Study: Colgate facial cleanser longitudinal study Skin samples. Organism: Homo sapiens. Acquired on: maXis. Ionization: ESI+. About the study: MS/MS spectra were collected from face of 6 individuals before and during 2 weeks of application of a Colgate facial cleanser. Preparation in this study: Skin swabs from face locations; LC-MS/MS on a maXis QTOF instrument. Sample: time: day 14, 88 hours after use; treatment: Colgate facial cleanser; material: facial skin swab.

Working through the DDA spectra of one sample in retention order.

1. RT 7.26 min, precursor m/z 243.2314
++++ (above 50% of base peak): 243.232 | + (below 5%): 95.086 [C7H11+] 97.065 [C6H9O+] 97.101 [C7H13+] 101.059 [C5H9O2+] 109.102 [C8H13+] 111.116 [C8H15+] 115.075 [C6H11O2+] 117.089 125.095 [C8H13O+] 153.130 167.145 173.153 [C10H21O2+] 187.170 [C11H23O2+] 205.194 207.210 [C15H27+] 223.205 225.225
Assignment: Likely formula C15H30O2 ([M+H]+, ion C15H31O2+). Likely class: Fatty Acyls.

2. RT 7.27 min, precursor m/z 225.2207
++++ (above 50% of base peak): 95.086 [C7H11+] 109.100 [C8H13+] 225.220 [C15H29O+ (precursor)] | +++ (20-50%): 81.069 [C6H9+] 83.086 [C6H11+] 97.100 111.117 [C8H15+] 123.116 [C9H15+] 137.131 [C10H17+] 207.211 [C15H27+] | ++ (5-20%): 79.055 [C6H7+] 99.082 124.121 125.131 139.144 151.144 165.073 201.980
Assignment: Ion formula C15H29O+; adduct and structure open.

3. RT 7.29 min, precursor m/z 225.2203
++++ (above 50% of base peak): 95.085 [C7H11+] 225.222 [C15H29O+ (precursor)] | +++ (20-50%): 109.102 [C8H13+] 111.115 125.133 [C9H17+] 151.147 [C11H19+] | ++ (5-20%): 83.085 [C6H11+] 85.100 [C6H13+] 86.068 96.090 97.101 [C7H13+] 110.101 115.117 123.116 [C9H15+] 137.127 178.054 201.970 207.210 [C15H27+]
Assignment: Ion formula C15H29O+; adduct and structure open.

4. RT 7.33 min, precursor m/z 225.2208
++++ (above 50% of base peak): 95.085 [C7H11+] 109.101 [C8H13+] | +++ (20-50%): 81.072 85.101 [C6H13+] 123.116 [C9H15+] 225.223 [C15H29O+ (precursor)] | ++ (5-20%): 83.085 [C6H11+] 96.091 97.101 [C7H13+] 111.116 [C8H15+] 112.123 113.128 124.119 125.129 127.148 [C9H19+] 137.136 151.150 207.208
Assignment: Ion formula C15H29O+; adduct and structure open.

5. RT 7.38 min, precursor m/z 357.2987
++++ (above 50% of base peak): 265.253 [C18H33O+] 339.289 [C21H39O3+] | +++ (20-50%): 247.240 [C18H31+] 266.255 357.298 [C21H41O4+ (precursor)] | ++ (5-20%): 95.084 118.089 135.118 149.131 [C11H17+] 248.246 283.263 [C18H35O2+] 340.291 355.259 | + (below 5%): 109.102 111.115 121.101 [C9H13+] 151.150 163.144
Assignment: Likely formula C21H40O4 ([M+H]+, ion C21H41O4+).
